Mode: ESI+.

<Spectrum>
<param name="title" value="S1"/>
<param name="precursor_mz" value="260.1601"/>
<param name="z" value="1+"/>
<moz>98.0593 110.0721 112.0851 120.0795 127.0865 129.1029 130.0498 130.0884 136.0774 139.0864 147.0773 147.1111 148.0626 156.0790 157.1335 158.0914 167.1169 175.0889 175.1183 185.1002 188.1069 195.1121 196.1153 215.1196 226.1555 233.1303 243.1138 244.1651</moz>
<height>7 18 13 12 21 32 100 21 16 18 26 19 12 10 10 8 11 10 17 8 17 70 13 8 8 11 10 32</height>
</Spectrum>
Ion C11H22N3O4+, likely [M+H]+ of C11H21N3O4; structure open. (p = 0.93). Elutes at 75 s.
Fragment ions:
- 98.0593 C5H8NO+
- 110.0721 C5H8N3+
- 127.0865 C6H11N2O+
- 129.1029 C6H13N2O+
- 130.0498 C5H8NO3+
- 139.0864 C7H11N2O+
- 147.0773 C5H11N2O3+
- 148.0626 C8H8N2O+•
- 157.1335 C8H17N2O+
- 195.1121 C10H15N2O2+

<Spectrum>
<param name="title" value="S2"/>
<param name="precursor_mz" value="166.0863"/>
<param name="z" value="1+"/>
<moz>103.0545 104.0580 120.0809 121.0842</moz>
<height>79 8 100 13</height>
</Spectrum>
The ion is C9H12NO2+. (p = 1.00). Elutes at 153 s.
Fragment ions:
- 103.0545 C8H7+
- 120.0809 C8H10N+

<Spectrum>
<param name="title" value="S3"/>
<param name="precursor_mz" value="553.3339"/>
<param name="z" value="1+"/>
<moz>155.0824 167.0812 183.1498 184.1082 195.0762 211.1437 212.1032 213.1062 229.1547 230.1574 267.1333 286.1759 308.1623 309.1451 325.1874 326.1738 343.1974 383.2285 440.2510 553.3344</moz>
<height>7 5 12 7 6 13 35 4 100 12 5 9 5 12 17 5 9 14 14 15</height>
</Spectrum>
Ion C26H45N6O7+, likely [M+H]+ of C26H44N6O7; structure open. (p = 0.99). Elutes at 260 s.
Fragment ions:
- 155.0824 C7H11N2O2+
- 167.0812 C8H11N2O2+
- 183.1498 C10H19N2O+
- 184.1082 C8H14N3O2+
- 195.0762 C9H11N2O3+
- 211.1437 C11H19N2O2+
- 212.1032 C9H14N3O3+
- 229.1547 C11H21N2O3+
- 267.1333 C13H19N2O4+
- 286.1759 C13H24N3O4+
- 309.1451 C15H21N2O5+
- 325.1874 C15H25N4O4+
- 343.1974 C15H27N4O5+
- 383.2285 C18H31N4O5+
- 440.2510 C20H34N5O6+
- 553.3344 C26H45N6O7+ (precursor)

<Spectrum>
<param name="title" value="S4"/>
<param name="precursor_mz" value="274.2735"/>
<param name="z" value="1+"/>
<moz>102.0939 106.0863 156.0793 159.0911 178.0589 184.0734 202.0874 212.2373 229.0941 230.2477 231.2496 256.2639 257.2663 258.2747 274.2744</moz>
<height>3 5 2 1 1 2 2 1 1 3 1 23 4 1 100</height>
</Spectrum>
The ion is C16H36NO2+. (p = 1.00). Elutes at 367 s.
Fragment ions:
- 212.2373 C14H30N+
- 230.2477 C14H32NO+
- 256.2639 C16H34NO+
- 274.2744 C16H36NO2+ (precursor)

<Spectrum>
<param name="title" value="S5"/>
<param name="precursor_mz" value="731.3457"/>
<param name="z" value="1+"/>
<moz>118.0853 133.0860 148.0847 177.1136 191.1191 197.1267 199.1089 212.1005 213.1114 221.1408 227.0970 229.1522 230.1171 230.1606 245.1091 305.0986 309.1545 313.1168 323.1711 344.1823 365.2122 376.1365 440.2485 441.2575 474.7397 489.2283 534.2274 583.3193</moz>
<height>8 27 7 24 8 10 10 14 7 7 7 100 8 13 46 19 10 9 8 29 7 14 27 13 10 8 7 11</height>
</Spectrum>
Ion C38H45F2N8O5+; neutral C38H44F2N8O5, RDBE 20; structure open. Elutes at 380 s.
Fragment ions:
- 191.1191 C8H16FN2O2+
- 230.1606 C9H20N5O2+
- 323.1711 C15H23N4O4+

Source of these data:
Organism or sample type: Staphylococcus aureus
Acquired on: maXis
Study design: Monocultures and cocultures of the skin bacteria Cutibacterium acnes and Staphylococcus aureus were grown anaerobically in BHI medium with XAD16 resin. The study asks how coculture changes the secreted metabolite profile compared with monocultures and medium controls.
This injection: setting: anaerobic; strain: JE2; method: C18 reversed phase, maXis Q-TOF, ESI positive; extract: methanol-water (4:1); material: culture XAD16 extract; medium: BHI with XAD16; treatment: monoculture
Title: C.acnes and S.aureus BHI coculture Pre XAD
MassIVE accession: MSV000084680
